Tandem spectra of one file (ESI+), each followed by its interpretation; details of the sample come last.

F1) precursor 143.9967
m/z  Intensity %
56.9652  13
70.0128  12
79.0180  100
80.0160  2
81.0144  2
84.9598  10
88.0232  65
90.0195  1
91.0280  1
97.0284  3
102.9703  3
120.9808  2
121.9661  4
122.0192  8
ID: Not annotated. Elutes at 5.3 min.

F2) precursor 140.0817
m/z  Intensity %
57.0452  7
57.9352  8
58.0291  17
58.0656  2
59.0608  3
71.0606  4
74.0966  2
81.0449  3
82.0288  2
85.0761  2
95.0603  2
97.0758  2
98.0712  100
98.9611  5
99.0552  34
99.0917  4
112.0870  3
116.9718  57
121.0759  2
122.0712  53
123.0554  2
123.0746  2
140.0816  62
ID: Composition C6H10N3O+; not identified further. Confidence 0.99. Elutes at 8.8 min.
Fragment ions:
  m/z 57.0452 C2H5N2+ (C4H5NO lost)
  m/z 58.0291 C2H4NO+ (C4H6N2 lost)
  m/z 98.0712 C4H8N3+ (C2H2O lost)
  m/z 99.0552 C4H7N2O+ (C2H3N lost)
  m/z 122.0712 C6H8N3+ (H2O lost)
  m/z 140.0816 C6H10N3O+ precursor

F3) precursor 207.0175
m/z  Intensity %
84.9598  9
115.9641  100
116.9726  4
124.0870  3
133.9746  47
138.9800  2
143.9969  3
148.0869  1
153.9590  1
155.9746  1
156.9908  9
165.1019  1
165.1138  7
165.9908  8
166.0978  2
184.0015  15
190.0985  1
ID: Unassigned. Elutes at 8.5 min.

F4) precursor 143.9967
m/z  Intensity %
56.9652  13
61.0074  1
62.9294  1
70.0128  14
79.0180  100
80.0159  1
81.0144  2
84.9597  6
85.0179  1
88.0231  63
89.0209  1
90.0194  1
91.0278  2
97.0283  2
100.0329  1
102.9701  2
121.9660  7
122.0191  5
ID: No annotation. Elutes at 5.8 min.

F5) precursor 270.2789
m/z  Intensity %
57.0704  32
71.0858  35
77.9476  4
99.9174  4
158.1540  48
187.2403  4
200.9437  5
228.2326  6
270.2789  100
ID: Ion C17H36NO+, likely [M+H]+ of C17H35NO; structure open. Confidence 0.96. Elutes at 7.7 min.
Ranked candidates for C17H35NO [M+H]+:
  N,N-bis(2-ethylhexyl)formamide, CCCCC(CC)CN(C=O)CC(CC)CCCC: 28%
  N,N-dioctylformamide, CCCCCCCCN(C=O)CCCCCCCC: 6%
  N-octylnonanamide, CCCCCCCCNC(=O)CCCCCCCC: 4%
  none of these: 62%
Fragment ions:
  m/z 57.0704 C4H9+
  m/z 71.0858 C5H11+
  m/z 158.1540 C9H20NO+
  m/z 228.2326 C14H30NO+ (C3H6 lost)
  m/z 270.2789 C17H36NO+ precursor

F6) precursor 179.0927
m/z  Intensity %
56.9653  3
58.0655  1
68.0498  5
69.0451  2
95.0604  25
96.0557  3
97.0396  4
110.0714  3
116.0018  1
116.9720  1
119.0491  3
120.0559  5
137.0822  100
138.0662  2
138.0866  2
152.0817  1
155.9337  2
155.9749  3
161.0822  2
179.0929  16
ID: Composition C8H11N4O+; not identified further. Confidence 1.00. Elutes at 7.8 min.
Fragment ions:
  m/z 68.0498 C4H6N+
  m/z 95.0604 C5H7N2+ (C3H4N2O lost)
  m/z 120.0559 C6H6N3+ (C2H5NO lost)
  m/z 137.0822 C6H9N4+ (C2H2O lost)
  m/z 179.0929 C8H11N4O+ precursor

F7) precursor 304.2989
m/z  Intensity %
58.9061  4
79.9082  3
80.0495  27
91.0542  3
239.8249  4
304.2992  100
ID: Composition C21H38N+; not identified further. Likely class: Pyridines and derivatives. Confidence 0.95. Elutes at 8.7 min.
Fragment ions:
  m/z 80.0495 C5H6N+
  m/z 91.0542 C7H7+
  m/z 304.2992 C21H38N+ precursor

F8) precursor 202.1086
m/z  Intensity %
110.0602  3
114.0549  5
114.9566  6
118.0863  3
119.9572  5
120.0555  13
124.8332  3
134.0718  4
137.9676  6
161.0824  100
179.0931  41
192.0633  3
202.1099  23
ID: Composition C10H12N5+; not identified further. Confidence 0.99. Elutes at 7.9 min.
Fragment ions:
  m/z 120.0555 C6H6N3+ (C4H6N2 lost)
  m/z 161.0824 C8H9N4+ (C2H3N lost)
  m/z 202.1099 C10H12N5+ precursor

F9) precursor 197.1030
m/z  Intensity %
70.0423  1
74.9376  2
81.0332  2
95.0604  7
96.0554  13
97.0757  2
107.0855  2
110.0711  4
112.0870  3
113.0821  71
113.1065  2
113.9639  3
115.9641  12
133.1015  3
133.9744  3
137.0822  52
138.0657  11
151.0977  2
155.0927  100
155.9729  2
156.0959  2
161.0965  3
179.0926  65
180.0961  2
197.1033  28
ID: Ion C8H13N4O2+, likely [M+H]+ of C8H12N4O2; structure open. Confidence 0.98. Elutes at 8.8 min.
Fragment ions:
  m/z 95.0604 C5H7N2+
  m/z 96.0554 C4H6N3+
  m/z 110.0711 C5H8N3+ (C3H5NO2 lost)
  m/z 113.0821 C4H9N4+ (C4H4O2 lost)
  m/z 137.0822 C6H9N4+ (C2H4O2 lost)
  m/z 138.0657 C6H8N3O+ (C2H5NO lost)
  m/z 155.0927 C6H11N4O+ (C2H2O lost)
  m/z 179.0926 C8H11N4O+ (H2O lost)
  m/z 197.1033 C8H13N4O2+ precursor

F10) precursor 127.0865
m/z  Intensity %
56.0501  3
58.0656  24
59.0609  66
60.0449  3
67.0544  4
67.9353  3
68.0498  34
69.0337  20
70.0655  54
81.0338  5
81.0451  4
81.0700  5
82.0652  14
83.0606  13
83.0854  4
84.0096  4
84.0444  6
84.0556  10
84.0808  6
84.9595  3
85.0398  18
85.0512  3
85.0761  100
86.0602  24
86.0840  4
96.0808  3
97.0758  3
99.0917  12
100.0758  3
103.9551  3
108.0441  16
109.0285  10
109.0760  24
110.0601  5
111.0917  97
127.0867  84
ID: Ion C6H11N2O+, likely [M+H]+ of C6H10N2O; structure open. Confidence 0.82. Elutes at 8.3 min.
Fragment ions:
  m/z 58.0656 C3H8N+ (C3H3NO lost)
  m/z 59.0609 C2H7N2+ (C4H4O lost)
  m/z 68.0498 C4H6N+ (C2H5NO lost)
  m/z 69.0337 C4H5O+ (C2H6N2 lost)
  m/z 70.0655 C4H8N+ (C2H3NO lost)
  m/z 81.0338 C5H5O+ (CH6N2 lost)
  m/z 82.0652 C5H8N+ (CH3NO lost)
  m/z 83.0606 C4H7N2+ (C2H4O lost)
  m/z 84.0444 C4H6NO+ (C2H5N lost)
  m/z 84.0808 C5H10N+ (HNCO lost)
  m/z 85.0398 C3H5N2O+ (C3H6 lost)
  m/z 85.0761 C4H9N2+ (C2H2O lost)
  m/z 86.0602 C4H8NO+ (C2H3N lost)
  m/z 99.0917 C5H11N2+ (CO lost)
  m/z 109.0760 C6H9N2+ (H2O lost)
  m/z 110.0601 C6H8NO+ (NH3 lost)
  m/z 127.0867 C6H11N2O+ precursor

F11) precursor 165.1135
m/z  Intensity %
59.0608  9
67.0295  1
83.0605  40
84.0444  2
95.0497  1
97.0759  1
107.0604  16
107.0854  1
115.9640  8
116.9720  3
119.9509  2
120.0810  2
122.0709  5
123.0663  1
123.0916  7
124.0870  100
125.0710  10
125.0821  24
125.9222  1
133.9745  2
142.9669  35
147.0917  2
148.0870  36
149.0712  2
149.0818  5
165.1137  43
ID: Composition C8H13N4+; not identified further. Confidence 1.00. Elutes at 8.3 min.
Fragment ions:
  m/z 59.0608 C2H7N2+
  m/z 83.0605 C4H7N2+ (C4H6N2 lost)
  m/z 107.0604 C6H7N2+ (C2H6N2 lost)
  m/z 122.0709 C6H8N3+ (C2H5N lost)
  m/z 123.0916 C7H11N2+ (CH2N2 lost)
  m/z 124.0870 C6H10N3+ (C2H3N lost)
  m/z 125.0821 C5H9N4+ (C3H4 lost)
  m/z 148.0870 C8H10N3+ (NH3 lost)
  m/z 149.0818 C7H9N4+ (CH4 lost)
  m/z 165.1137 C8H13N4+ precursor

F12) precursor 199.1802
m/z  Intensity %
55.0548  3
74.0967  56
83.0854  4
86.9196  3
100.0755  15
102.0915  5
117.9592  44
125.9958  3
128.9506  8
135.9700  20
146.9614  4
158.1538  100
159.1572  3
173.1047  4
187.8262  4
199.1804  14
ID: Composition C11H23N2O+; not identified further. Likely class: Organic carbonic acids and derivatives. Confidence 0.99. Elutes at 8.7 min.
Fragment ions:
  m/z 74.0967 C4H12N+
  m/z 100.0755 C5H10NO+ (C6H13N lost)
  m/z 102.0915 C5H12NO+ (C6H11N lost)
  m/z 158.1538 C9H20NO+ (C2H3N lost)
  m/z 199.1804 C11H23N2O+ precursor

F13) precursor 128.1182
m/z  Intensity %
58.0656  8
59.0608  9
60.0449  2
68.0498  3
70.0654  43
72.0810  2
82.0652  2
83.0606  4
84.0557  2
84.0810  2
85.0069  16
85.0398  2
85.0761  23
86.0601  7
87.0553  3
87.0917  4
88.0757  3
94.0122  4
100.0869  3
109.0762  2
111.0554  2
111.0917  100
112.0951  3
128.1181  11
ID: Composition C6H14N3+; not identified further. Confidence 1.00. Elutes at 7.8 min.
Fragment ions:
  m/z 58.0656 C3H8N+ (C3H6N2 lost)
  m/z 59.0608 C2H7N2+ (C4H7N lost)
  m/z 70.0654 C4H8N+ (C2H6N2 lost)
  m/z 83.0606 C4H7N2+ (C2H7N lost)
  m/z 85.0761 C4H9N2+ (C2H5N lost)
  m/z 87.0917 C4H11N2+ (C2H3N lost)
  m/z 111.0917 C6H11N2+ (NH3 lost)
  m/z 128.1181 C6H14N3+ precursor

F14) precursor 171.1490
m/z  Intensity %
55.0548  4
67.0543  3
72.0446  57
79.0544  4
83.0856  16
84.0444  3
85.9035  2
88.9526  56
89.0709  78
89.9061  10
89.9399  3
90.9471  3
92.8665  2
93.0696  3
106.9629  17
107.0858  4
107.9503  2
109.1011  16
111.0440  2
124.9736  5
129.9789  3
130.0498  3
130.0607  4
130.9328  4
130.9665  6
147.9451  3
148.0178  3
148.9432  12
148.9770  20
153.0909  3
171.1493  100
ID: Composition C9H19N2O+; not identified further. Confidence 0.96. Elutes at 6.9 min.
Ranked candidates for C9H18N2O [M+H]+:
  3-Cyclohexyl-1,1-dimethylurea, CN(C)C(=O)NC1CCCCC1: 20%
  none of these: 80%
Fragment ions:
  m/z 55.0548 C4H7+
  m/z 67.0543 C5H7+
  m/z 72.0446 C3H6NO+ (C6H13N lost)
  m/z 79.0544 C6H7+ (C3H12N2O lost)
  m/z 83.0856 C6H11+ (C3H8N2O lost)
  m/z 89.0709 C3H9N2O+ (C6H10 lost)
  m/z 107.0858 C8H11+ (CH8N2O lost)
  m/z 109.1011 C8H13+ (CH6N2O lost)
  m/z 171.1493 C9H19N2O+ precursor

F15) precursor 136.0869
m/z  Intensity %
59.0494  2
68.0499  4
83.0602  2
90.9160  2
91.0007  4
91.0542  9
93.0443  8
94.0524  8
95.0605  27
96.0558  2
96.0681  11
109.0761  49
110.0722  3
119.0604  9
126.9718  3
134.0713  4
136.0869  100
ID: Composition C7H10N3+; not identified further. Confidence 1.00. Elutes at 8.3 min.
Fragment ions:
  m/z 68.0499 C4H6N+ (C3H4N2 lost)
  m/z 93.0443 C5H5N2+ (C2H5N lost)
  m/z 94.0524 C5H6N2+•
  m/z 95.0605 C5H7N2+ (C2H3N lost)
  m/z 109.0761 C6H9N2+ (HCN lost)
  m/z 110.0722 C5H8N3+ (C2H2 lost)
  m/z 119.0604 C7H7N2+ (NH3 lost)
  m/z 136.0869 C7H10N3+ precursor

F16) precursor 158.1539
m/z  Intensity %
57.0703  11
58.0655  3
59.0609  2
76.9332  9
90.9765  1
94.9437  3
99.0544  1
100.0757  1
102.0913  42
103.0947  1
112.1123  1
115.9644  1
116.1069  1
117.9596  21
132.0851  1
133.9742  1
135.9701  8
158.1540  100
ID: Ion C9H20NO+, likely [M+H]+ of C9H19NO; structure open. Confidence 0.90. Elutes at 8.6 min.
Fragment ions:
  m/z 57.0703 C4H9+
  m/z 58.0655 C3H8N+
  m/z 102.0913 C5H12NO+ (C4H8 lost)
  m/z 158.1540 C9H20NO+ precursor

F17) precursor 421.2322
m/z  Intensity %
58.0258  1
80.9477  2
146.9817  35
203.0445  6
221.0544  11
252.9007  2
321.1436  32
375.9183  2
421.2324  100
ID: Ion C18H39NaO7P+, likely [M+Na]+ of C18H39O7P; structure open. Likely class: Organic phosphoric acids and derivatives. Confidence 1.00. Elutes at 6.4 min.
Ranked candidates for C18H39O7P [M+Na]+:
  Tri(butoxyethyl)phosphate, CCCCOCCOP(=O)(OCCOCCCC)OCCOCCCC: 15%
  none of these: 85%
Fragment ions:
  m/z 146.9817 C2H5NaO4P+
  m/z 203.0445 C6H13NaO4P+
  m/z 221.0544 C6H15NaO5P+
  m/z 321.1436 C12H27NaO6P+
  m/z 421.2324 C18H39NaO7P+ precursor

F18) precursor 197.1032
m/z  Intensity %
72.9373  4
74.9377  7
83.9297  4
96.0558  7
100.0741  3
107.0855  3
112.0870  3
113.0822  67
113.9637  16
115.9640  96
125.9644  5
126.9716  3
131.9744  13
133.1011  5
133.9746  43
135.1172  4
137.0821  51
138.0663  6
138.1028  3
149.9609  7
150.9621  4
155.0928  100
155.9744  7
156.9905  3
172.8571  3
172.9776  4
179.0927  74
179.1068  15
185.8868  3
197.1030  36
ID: Ion C8H13N4O2+, likely [M+H]+ of C8H12N4O2; structure open. Likely class: Organonitrogen compounds. Confidence 0.96. Elutes at 7.9 min.
Fragment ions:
  m/z 96.0558 C4H6N3+
  m/z 113.0822 C4H9N4+ (C4H4O2 lost)
  m/z 137.0821 C6H9N4+ (C2H4O2 lost)
  m/z 138.0663 C6H8N3O+ (C2H5NO lost)
  m/z 155.0928 C6H11N4O+ (C2H2O lost)
  m/z 179.0927 C8H11N4O+ (H2O lost)
  m/z 197.1030 C8H13N4O2+ precursor

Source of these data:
Instrument: Q Exactive
Method: C18 RP-UHPLC Q Exactive positive
Run type: blank
Study: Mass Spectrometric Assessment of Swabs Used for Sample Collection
Keywords: Swab, metabolomics, GNPS, feces
MassIVE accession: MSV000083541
